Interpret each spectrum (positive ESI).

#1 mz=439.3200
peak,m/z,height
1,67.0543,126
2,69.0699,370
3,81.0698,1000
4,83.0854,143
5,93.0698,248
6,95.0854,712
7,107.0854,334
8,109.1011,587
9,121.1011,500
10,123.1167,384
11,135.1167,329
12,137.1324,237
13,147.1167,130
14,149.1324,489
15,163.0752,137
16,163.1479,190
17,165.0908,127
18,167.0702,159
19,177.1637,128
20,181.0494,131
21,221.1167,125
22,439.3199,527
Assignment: Ion formula C29H43O3+; adduct and structure open. Likely class: Prenol lipids. Confidence 1.00. Eluted at 526 s.
Assigned peaks: 439.3199 = precursor; 221.1167 = C13H17O3+; 177.1637 = C13H21+; 167.0702 = C9H11O3+; 165.0908 = C10H13O2+; 163.1479 = C12H19+; 163.0752 = C10H11O2+; 149.1324 = C11H17+; 147.1167 = C11H15+; 137.1324 = C10H17+; 135.1167 = C10H15+; 123.1167 = C9H15+; 121.1011 = C9H13+; 109.1011 = C8H13+; 107.0854 = C8H11+; 95.0854 = C7H11+; 93.0698 = C7H9+; 83.0854 = C6H11+; 81.0698 = C6H9+; 69.0699 = C5H9+; 67.0543 = C5H7+

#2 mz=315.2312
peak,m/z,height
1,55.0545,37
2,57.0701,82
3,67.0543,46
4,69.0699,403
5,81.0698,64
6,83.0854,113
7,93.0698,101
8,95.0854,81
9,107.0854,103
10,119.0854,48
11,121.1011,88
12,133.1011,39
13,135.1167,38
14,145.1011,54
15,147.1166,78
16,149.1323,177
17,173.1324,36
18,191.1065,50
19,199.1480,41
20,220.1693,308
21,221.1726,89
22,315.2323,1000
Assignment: Ion formula C21H31O2+; adduct and structure open. Confidence 1.00. Eluted at 509 s.
Assigned peaks: 315.2323 = precursor; 199.1480 = C15H19+; 191.1065 = C12H15O2+; 173.1324 = C13H17+; 149.1323 = C11H17+; 147.1166 = C11H15+; 145.1011 = C11H13+; 135.1167 = C10H15+; 133.1011 = C10H13+; 121.1011 = C9H13+; 119.0854 = C9H11+; 107.0854 = C8H11+; 95.0854 = C7H11+; 93.0698 = C7H9+; 83.0854 = C6H11+; 81.0698 = C6H9+; 69.0699 = C5H9+; 67.0543 = C5H7+; 57.0701 = C4H9+; 55.0545 = C4H7+

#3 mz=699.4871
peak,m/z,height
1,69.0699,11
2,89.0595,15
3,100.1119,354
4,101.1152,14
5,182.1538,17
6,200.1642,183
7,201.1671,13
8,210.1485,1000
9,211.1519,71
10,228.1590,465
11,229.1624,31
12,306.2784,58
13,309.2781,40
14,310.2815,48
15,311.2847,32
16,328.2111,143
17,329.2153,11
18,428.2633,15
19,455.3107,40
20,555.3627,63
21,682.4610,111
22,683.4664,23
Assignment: Enniatin A, C36H63N3O9, [M+NH4]+, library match (level 2). SMILES CCC(C)C1C(=O)OC(C(C)C)C(=O)N(C)C(C(C)CC)C(=O)OC(C(C)C)C(=O)N(C)C(C(C)CC)C(=O)OC(C(C)C)C(=O)N1C No standard was run, so an isomer is possible. (Peptidomimetics). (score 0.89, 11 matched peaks). Eluted at 506 s.
Assigned peaks: 682.4610 = C36H64N3O9+; 555.3627 = C29H51N2O8+; 455.3107 = C24H43N2O6+; 428.2633 = C22H38NO7+; 328.2111 = C17H30NO5+; 228.1590 = C12H22NO3+; 210.1485 = C12H20NO2+; 200.1642 = C11H22NO2+; 182.1538 = C11H20NO+; 100.1119 = C6H14N+; 69.0699 = C5H9+

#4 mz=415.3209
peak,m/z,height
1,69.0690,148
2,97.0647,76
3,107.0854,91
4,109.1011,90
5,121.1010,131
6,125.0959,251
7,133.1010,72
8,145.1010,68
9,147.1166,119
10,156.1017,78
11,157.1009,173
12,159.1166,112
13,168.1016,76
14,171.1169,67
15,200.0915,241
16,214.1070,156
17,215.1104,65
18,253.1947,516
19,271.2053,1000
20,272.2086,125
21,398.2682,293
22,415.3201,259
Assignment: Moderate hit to diosgenin, CC1CCC2(OC1)OC1CC3C4CC=C5CC(O)CCC5(C)C4CCC3(C)C1C2C; C27H42O3 as [M+H]+. The formula is firmer than the structure. Class: Lipids and lipid-like molecules > Prenol lipids. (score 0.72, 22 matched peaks). Eluted at 504 s.
Assigned peaks: 415.3201 = precursor; 271.2053 = C19H27O+; 253.1947 = C19H25+; 171.1169 = C13H15+; 159.1166 = C12H15+; 157.1009 = C12H13+; 147.1166 = C11H15+; 145.1010 = C11H13+; 133.1010 = C10H13+; 125.0959 = C8H13O+; 121.1010 = C9H13+; 109.1011 = C8H13+; 107.0854 = C8H11+

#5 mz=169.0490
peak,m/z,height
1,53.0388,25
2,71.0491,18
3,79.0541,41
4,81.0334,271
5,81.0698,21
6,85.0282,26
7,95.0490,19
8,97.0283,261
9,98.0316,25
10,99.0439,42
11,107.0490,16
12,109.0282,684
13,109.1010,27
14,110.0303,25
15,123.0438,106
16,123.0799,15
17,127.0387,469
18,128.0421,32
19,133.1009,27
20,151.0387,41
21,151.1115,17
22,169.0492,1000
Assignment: Ion formula C8H9O4+; adduct and structure open. May be an in-source fragment. Confidence 0.99. Eluted at 514 s.
Assigned peaks: 169.0492 = precursor; 151.0387 = C8H7O3+; 127.0387 = C6H7O3+; 123.0438 = C7H7O2+; 109.0282 = C6H5O2+; 99.0439 = C5H7O2+; 97.0283 = C5H5O2+; 81.0334 = C5H5O+; 79.0541 = C6H7+

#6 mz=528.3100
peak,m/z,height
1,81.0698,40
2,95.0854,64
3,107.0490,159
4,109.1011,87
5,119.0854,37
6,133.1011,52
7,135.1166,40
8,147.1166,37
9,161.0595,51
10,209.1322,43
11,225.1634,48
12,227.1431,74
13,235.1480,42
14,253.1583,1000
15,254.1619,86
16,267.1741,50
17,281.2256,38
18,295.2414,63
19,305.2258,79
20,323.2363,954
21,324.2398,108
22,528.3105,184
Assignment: Ion formula C34H42NO4+; adduct and structure open. Confidence 0.94. Eluted at 509 s.
Assigned peaks: 528.3105 = precursor; 323.2363 = C23H31O+; 305.2258 = C23H29+; 295.2414 = C22H31+; 267.1741 = C19H23O+; 253.1583 = C18H21O+; 235.1480 = C18H19+; 227.1431 = C16H19O+; 225.1634 = C17H21+; 209.1322 = C16H17+; 161.0595 = C10H9O2+; 135.1166 = C10H15+; 133.1011 = C10H13+; 109.1011 = C8H13+; 107.0490 = C7H7O+; 95.0854 = C7H11+; 81.0698 = C6H9+

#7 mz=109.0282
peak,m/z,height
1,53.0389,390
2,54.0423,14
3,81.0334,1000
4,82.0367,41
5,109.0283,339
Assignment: Ion formula C6H5O2+; adduct and structure open. Confidence 1.00. Eluted at 515 s.
Assigned peaks: 109.0283 = precursor; 81.0334 = C5H5O+; 53.0389 = C4H5+

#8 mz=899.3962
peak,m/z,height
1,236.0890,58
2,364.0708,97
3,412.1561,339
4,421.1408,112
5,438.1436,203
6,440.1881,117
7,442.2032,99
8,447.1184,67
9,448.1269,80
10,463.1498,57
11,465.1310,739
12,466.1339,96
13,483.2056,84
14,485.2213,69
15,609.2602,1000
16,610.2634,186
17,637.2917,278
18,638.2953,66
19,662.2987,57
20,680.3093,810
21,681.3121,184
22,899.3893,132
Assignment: Unassigned. Eluted at 505 s.

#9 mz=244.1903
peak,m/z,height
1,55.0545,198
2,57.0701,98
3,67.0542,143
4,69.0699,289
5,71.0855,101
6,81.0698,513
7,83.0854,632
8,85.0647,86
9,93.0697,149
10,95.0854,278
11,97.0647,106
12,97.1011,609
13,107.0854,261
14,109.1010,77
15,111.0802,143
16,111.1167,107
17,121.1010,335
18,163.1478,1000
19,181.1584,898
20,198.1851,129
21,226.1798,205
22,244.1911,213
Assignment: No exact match. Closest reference: Brassylic acid, O=C(O)CCCCCCCCCCCC(=O)O ([M+H]+ 245.1747), shifted by -0.9840 (+HN -O). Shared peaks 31, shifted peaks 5. So [M+H]+ of C13H25NO3. Most simply O replaced by NH (such as acid to amide), position undetermined. Treat the relationship as a lead only. Eluted at 507 s.
Assigned peaks: 244.1911 = precursor; 226.1798 = C13H24NO2+; 198.1851 = C12H24NO+; 181.1584 = C12H21O+; 163.1478 = C12H19+; 121.1010 = C9H13+; 111.0802 = C7H11O+; 109.1010 = C8H13+; 107.0854 = C8H11+; 97.1011 = C7H13+; 97.0647 = C6H9O+; 95.0854 = C7H11+; 93.0697 = C7H9+; 85.0647 = C5H9O+; 83.0854 = C6H11+; 81.0698 = C6H9+; 71.0855 = C5H11+; 69.0699 = C5H9+; 67.0542 = C5H7+; 57.0701 = C4H9+; 55.0545 = C4H7+

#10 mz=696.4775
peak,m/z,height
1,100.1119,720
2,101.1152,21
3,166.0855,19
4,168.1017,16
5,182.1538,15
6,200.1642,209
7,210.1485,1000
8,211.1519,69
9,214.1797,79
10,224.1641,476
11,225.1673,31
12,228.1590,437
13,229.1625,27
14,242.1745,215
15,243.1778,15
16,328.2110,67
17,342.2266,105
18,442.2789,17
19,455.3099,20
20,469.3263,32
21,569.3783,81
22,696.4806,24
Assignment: Level 3: related to the [M+H]+ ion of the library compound, CCC(C)C1C(=O)OC(C(C)C)C(=O)N(C)C(C(C)C)C(=O)OC(C(C)C)C(=O)N(C)C(C(C)C)C(=O)OC(CC(C)C)C(=O)N1C, with +C2H4 (+28.0313 Da). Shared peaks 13, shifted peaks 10. Formula C37H65N3O9, [M+H]+. Eluted at 496 s.
Assigned peaks: 696.4806 = precursor; 569.3783 = C30H53N2O8+; 469.3263 = C25H45N2O6+; 455.3099 = C24H43N2O6+; 442.2789 = C23H40NO7+; 342.2266 = C18H32NO5+; 328.2110 = C17H30NO5+; 242.1745 = C13H24NO3+; 228.1590 = C12H22NO3+; 224.1641 = C13H22NO2+; 214.1797 = C12H24NO2+; 210.1485 = C12H20NO2+; 200.1642 = C11H22NO2+; 182.1538 = C11H20NO+; 166.0855 = C9H12NO2+; 100.1119 = C6H14N+

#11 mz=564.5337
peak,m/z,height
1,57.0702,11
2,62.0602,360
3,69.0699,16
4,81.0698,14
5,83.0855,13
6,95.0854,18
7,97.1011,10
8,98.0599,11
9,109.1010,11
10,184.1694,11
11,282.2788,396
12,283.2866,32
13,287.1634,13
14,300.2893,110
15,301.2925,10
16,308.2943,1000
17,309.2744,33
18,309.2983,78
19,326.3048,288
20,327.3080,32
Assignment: Ion C36H70NO3+, likely [M+H]+ of C36H69NO3; structure open. Likely class: Fatty Acyls. Confidence 0.92. Eluted at 519 s.
Possible structures for C36H69NO3 [M+H]+ (probability): N-hexadecanoyl-N-(2-hydroxyethyl)octadec-9-enamide, CCCCCCCCC=CCCCCCCCC(=O)N(CCO)C(=O)CCCCCCCCCCCCCCC (0.19); CCCCCCCCC=CCCCCCCCC(=O)NCCOC(=O)CCCCCCCCCCCCCCC (in silico) (0.10); CCCCCCCCC=CCCCCCCCC(=O)OCCNC(=O)CCCCCCCCCCCCCCC (in silico) (0.07); none of these (0.64)
Assigned peaks: 326.3048 = C20H40NO2+; 308.2943 = C20H38NO+; 300.2893 = C18H38NO2+; 282.2788 = C18H36NO+; 62.0602 = C2H8NO+

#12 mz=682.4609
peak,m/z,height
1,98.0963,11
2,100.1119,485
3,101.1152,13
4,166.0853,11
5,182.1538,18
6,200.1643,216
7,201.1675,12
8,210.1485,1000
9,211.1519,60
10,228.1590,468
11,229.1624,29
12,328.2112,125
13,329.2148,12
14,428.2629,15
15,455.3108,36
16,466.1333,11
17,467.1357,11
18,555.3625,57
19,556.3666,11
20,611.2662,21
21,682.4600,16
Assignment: Neutral formula C36H63N3O9 ([M+H]+); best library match Enniatin A, SMILES CCC(C)C1C(=O)OC(C(C)C)C(=O)N(C)C(C(C)CC)C(=O)OC(C(C)C)C(=O)N(C)C(C(C)CC)C(=O)OC(C(C)C)C(=O)N1C. Isomers are not excluded. Class: Organic acids and derivatives > Peptidomimetics. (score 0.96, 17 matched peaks). Eluted at 499 s.
Assigned peaks: 682.4600 = precursor; 555.3625 = C29H51N2O8+; 455.3108 = C24H43N2O6+; 428.2629 = C22H38NO7+; 328.2112 = C17H30NO5+; 228.1590 = C12H22NO3+; 210.1485 = C12H20NO2+; 200.1643 = C11H22NO2+; 182.1538 = C11H20NO+; 166.0853 = C9H12NO2+; 100.1119 = C6H14N+; 98.0963 = C6H12N+

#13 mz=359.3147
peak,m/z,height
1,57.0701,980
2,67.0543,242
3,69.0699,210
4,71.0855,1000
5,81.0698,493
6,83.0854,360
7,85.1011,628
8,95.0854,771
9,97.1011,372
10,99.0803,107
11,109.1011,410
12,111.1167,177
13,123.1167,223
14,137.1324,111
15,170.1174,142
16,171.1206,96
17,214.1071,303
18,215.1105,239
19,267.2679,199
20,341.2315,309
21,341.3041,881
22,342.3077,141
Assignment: Ion C21H43O4+, likely [M+H]+ of C21H42O4; structure open. Likely class: Glycerolipids. Confidence 0.97. Eluted at 517 s.
Assigned peaks: 341.3041 = C21H41O3+; 267.2679 = C18H35O+; 137.1324 = C10H17+; 123.1167 = C9H15+; 111.1167 = C8H15+; 109.1011 = C8H13+; 99.0803 = C6H11O+; 97.1011 = C7H13+; 95.0854 = C7H11+; 85.1011 = C6H13+; 83.0854 = C6H11+; 81.0698 = C6H9+; 71.0855 = C5H11+; 69.0699 = C5H9+; 67.0543 = C5H7+; 57.0701 = C4H9+

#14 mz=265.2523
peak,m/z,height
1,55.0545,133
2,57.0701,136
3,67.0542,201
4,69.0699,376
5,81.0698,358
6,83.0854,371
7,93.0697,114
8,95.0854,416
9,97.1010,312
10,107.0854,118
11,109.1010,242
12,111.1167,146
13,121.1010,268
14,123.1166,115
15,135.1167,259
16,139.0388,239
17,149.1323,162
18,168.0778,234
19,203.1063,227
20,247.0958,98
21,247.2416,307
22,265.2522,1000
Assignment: Lipid FA 18:1 (C18H34O2, [M+H-H2O]+), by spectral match. (fatty acid). Eluted at 514 s.
Assigned peaks: 265.2522 = precursor; 247.2416 = C18H31+; 149.1323 = C11H17+; 135.1167 = C10H15+; 123.1166 = C9H15+; 121.1010 = C9H13+; 111.1167 = C8H15+; 109.1010 = C8H13+; 107.0854 = C8H11+; 97.1010 = C7H13+; 95.0854 = C7H11+; 93.0697 = C7H9+; 83.0854 = C6H11+; 81.0698 = C6H9+; 69.0699 = C5H9+; 67.0542 = C5H7+; 57.0701 = C4H9+; 55.0545 = C4H7+

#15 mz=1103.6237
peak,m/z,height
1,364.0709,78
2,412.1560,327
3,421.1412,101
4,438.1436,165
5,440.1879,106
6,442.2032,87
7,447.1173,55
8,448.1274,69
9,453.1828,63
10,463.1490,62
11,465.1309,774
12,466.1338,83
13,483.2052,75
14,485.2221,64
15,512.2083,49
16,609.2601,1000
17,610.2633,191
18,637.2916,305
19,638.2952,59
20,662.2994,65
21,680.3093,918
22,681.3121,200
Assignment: No annotation. Eluted at 509 s.

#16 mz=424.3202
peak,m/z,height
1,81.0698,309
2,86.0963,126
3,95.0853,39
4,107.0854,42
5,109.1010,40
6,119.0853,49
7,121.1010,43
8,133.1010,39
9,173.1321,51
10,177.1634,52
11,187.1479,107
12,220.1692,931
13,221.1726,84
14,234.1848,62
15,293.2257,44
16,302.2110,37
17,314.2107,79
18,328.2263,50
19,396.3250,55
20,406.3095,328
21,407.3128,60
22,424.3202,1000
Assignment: Ion formula C28H42NO2+; adduct and structure open. Confidence 0.93. Eluted at 508 s.
Assigned peaks: 424.3202 = precursor; 406.3095 = C28H40NO+; 396.3250 = C27H42NO+; 328.2263 = C21H30NO2+; 314.2107 = C20H28NO2+; 293.2257 = C22H29+; 234.1848 = C15H24NO+; 220.1692 = C14H22NO+; 187.1479 = C14H19+; 177.1634 = C13H21+; 173.1321 = C13H17+; 133.1010 = C10H13+; 121.1010 = C9H13+; 119.0853 = C9H11+; 109.1010 = C8H13+; 107.0854 = C8H11+; 95.0853 = C7H11+; 86.0963 = C5H12N+; 81.0698 = C6H9+

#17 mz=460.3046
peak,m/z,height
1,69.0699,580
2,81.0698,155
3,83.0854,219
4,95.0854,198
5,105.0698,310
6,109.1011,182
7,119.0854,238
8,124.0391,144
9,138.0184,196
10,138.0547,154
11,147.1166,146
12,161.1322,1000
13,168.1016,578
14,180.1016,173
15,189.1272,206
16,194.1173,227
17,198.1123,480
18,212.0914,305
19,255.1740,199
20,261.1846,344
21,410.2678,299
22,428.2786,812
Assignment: Ion formula C27H42NO5+; adduct and structure open. Confidence 0.92. Eluted at 507 s.
Assigned peaks: 428.2786 = C26H38NO4+; 410.2678 = C26H36NO3+; 261.1846 = C17H25O2+; 255.1740 = C18H23O+; 212.0914 = C10H14NO4+; 198.1123 = C10H16NO3+; 194.1173 = C11H16NO2+; 189.1272 = C13H17O+; 180.1016 = C10H14NO2+; 168.1016 = C9H14NO2+; 161.1322 = C12H17+; 147.1166 = C11H15+; 138.0547 = C7H8NO2+; 138.0184 = C6H4NO3+; 124.0391 = C6H6NO2+; 119.0854 = C9H11+; 109.1011 = C8H13+; 105.0698 = C8H9+; 95.0854 = C7H11+; 83.0854 = C6H11+; 81.0698 = C6H9+; 69.0699 = C5H9+

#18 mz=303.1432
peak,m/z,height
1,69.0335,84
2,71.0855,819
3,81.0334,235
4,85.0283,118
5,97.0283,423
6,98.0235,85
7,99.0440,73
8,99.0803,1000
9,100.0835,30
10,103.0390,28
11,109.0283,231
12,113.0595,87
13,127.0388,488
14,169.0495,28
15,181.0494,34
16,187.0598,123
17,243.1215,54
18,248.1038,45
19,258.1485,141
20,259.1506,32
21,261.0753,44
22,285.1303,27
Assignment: Ion formula C14H23O7+; adduct and structure open. Confidence 0.99. Eluted at 516 s.
Assigned peaks: 243.1215 = C12H19O5+; 187.0598 = C8H11O5+; 127.0388 = C6H7O3+; 113.0595 = C6H9O2+; 109.0283 = C6H5O2+; 99.0803 = C6H11O+; 99.0440 = C5H7O2+; 97.0283 = C5H5O2+; 85.0283 = C4H5O2+; 81.0334 = C5H5O+; 71.0855 = C5H11+; 69.0335 = C4H5O+

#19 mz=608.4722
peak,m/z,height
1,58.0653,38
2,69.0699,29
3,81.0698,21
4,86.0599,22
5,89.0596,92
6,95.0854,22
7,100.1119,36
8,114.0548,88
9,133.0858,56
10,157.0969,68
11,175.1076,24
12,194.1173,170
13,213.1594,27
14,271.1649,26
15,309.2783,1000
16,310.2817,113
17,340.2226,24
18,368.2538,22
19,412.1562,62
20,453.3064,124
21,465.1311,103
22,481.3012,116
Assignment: Ion C32H66NO9+, likely [M+NH4]+ of C32H62O9; structure open. Likely class: Fatty Acyls. Confidence 1.00. Eluted at 509 s.
Possible structures for C32H62O9 [M+NH4]+ (probability): CCCCCCCCC=CCCCCCCCC(=O)OCCOCCOCCOCCOCCOCCOCCO (in silico) (0.18); none of these (0.82)
Assigned peaks: 453.3064 = C22H45O9+; 309.2783 = C20H37O2+; 194.1173 = C11H16NO2+

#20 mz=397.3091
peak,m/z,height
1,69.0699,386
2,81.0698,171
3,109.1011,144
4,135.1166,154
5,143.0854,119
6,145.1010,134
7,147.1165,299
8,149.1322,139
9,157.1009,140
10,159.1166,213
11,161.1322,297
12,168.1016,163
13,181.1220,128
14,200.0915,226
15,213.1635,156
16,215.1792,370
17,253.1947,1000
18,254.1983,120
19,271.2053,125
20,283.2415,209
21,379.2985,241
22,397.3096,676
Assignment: Ion formula C27H41O2+; adduct and structure open. Confidence 1.00. Eluted at 503 s.
Assigned peaks: 397.3096 = precursor; 379.2985 = C27H39O+; 283.2415 = C21H31+; 271.2053 = C19H27O+; 253.1947 = C19H25+; 215.1792 = C16H23+; 213.1635 = C16H21+; 181.1220 = C11H17O2+; 161.1322 = C12H17+; 159.1166 = C12H15+; 157.1009 = C12H13+; 149.1322 = C11H17+; 147.1165 = C11H15+; 145.1010 = C11H13+; 143.0854 = C11H11+; 135.1166 = C10H15+; 109.1011 = C8H13+; 81.0698 = C6H9+; 69.0699 = C5H9+

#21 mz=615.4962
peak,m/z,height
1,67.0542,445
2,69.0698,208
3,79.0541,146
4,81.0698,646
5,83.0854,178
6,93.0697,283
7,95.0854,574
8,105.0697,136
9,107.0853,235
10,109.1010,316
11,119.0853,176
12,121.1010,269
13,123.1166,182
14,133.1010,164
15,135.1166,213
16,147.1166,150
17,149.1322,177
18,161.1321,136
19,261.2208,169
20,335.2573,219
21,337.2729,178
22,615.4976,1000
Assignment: Ion C39H67O5+, likely [M+H]+ of C39H66O5; structure open. Likely class: Glycerolipids. Confidence 0.96. Eluted at 515 s.
Assigned peaks: 615.4976 = precursor; 337.2729 = C21H37O3+; 335.2573 = C21H35O3+; 261.2208 = C18H29O+; 161.1321 = C12H17+; 149.1322 = C11H17+; 147.1166 = C11H15+; 135.1166 = C10H15+; 133.1010 = C10H13+; 123.1166 = C9H15+; 121.1010 = C9H13+; 119.0853 = C9H11+; 109.1010 = C8H13+; 107.0853 = C8H11+; 105.0697 = C8H9+; 95.0854 = C7H11+; 93.0697 = C7H9+; 83.0854 = C6H11+; 81.0698 = C6H9+; 79.0541 = C6H7+; 69.0698 = C5H9+; 67.0542 = C5H7+

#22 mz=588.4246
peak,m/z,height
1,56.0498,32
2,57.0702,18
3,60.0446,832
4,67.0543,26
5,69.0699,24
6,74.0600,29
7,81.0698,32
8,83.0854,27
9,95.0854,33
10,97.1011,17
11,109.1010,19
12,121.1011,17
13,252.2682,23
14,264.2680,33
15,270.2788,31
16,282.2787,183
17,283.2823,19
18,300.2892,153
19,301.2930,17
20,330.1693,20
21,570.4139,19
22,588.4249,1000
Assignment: Best ion formula, uncertain: C35H58NO6+. Confidence 0.81. Eluted at 525 s.
Assigned peaks: 588.4249 = precursor; 300.2892 = C18H38NO2+; 282.2787 = C18H36NO+; 60.0446 = C2H6NO+

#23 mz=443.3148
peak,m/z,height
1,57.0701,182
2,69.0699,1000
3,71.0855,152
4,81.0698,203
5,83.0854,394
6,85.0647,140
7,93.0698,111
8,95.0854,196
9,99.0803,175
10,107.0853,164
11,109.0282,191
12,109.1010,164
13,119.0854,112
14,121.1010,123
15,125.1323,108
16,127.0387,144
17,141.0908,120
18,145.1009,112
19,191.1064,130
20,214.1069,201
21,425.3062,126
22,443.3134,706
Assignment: Ion formula C28H43O4+; adduct and structure open. Confidence 1.00. Eluted at 502 s.
Assigned peaks: 443.3134 = precursor; 191.1064 = C12H15O2+; 145.1009 = C11H13+; 141.0908 = C8H13O2+; 127.0387 = C6H7O3+; 125.1323 = C9H17+; 121.1010 = C9H13+; 119.0854 = C9H11+; 109.1010 = C8H13+; 109.0282 = C6H5O2+; 107.0853 = C8H11+; 99.0803 = C6H11O+; 95.0854 = C7H11+; 93.0698 = C7H9+; 85.0647 = C5H9O+; 83.0854 = C6H11+; 81.0698 = C6H9+; 71.0855 = C5H11+; 69.0699 = C5H9+; 57.0701 = C4H9+

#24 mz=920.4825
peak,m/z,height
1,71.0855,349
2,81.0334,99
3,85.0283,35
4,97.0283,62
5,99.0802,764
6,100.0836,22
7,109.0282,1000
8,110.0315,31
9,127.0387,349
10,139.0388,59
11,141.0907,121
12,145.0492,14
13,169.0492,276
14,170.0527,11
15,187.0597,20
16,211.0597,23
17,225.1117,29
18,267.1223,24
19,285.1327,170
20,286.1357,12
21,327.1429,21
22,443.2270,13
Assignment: Ion C44H74NO19+, likely [M+NH4]+ of C44H70O19; structure open. Likely class: Saccharolipids. Confidence 0.92. Eluted at 504 s.
Assigned peaks: 285.1327 = C14H21O6+; 169.0492 = C8H9O4+; 141.0907 = C8H13O2+; 139.0388 = C7H7O3+; 127.0387 = C6H7O3+; 109.0282 = C6H5O2+; 99.0802 = C6H11O+; 97.0283 = C5H5O2+; 81.0334 = C5H5O+; 71.0855 = C5H11+

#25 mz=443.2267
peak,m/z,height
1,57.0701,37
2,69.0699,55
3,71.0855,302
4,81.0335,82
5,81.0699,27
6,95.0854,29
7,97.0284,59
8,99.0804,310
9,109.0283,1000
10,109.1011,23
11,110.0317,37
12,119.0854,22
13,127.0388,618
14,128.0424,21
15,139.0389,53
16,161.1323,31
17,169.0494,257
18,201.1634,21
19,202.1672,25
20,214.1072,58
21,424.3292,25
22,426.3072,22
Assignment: Ion formula C22H35O9+; adduct and structure open. Confidence 0.97. Eluted at 523 s.
Assigned peaks: 169.0494 = C8H9O4+; 139.0389 = C7H7O3+; 127.0388 = C6H7O3+; 109.0283 = C6H5O2+; 99.0804 = C6H11O+; 97.0284 = C5H5O2+; 81.0335 = C5H5O+; 71.0855 = C5H11+; 69.0699 = C5H9+

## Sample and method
Acquired on: Q Exactive
Preparation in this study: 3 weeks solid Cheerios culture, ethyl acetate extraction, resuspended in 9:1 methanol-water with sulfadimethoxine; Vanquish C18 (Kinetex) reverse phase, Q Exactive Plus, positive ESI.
Run type: pooled QC
Method: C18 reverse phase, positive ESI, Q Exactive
Project: Chemical and Genetic Fungal Diversity
